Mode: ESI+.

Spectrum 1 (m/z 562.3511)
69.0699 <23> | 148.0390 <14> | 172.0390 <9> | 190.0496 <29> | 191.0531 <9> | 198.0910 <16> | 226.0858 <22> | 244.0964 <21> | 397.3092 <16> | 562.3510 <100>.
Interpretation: Main product ions: 226.0858 C14H12NO2+, 190.0496 C10H8NO3+, 69.0699 C5H9+. Precursor ion composition C35H48NO5+; no structure assigned. It comes off at 8.5 min.

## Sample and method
Source: Alternaria
MS platform: Q Exactive
Study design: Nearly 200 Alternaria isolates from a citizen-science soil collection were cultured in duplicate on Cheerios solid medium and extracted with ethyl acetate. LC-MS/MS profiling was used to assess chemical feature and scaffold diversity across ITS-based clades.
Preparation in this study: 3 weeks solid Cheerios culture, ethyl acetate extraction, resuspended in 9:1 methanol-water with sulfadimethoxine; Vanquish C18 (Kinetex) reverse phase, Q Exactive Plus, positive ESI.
Time: 3 weeks
Method: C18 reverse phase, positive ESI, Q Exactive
Material: fungal culture extract
Extract: ethyl acetate
Project: Chemical and Genetic Fungal Diversity
Repository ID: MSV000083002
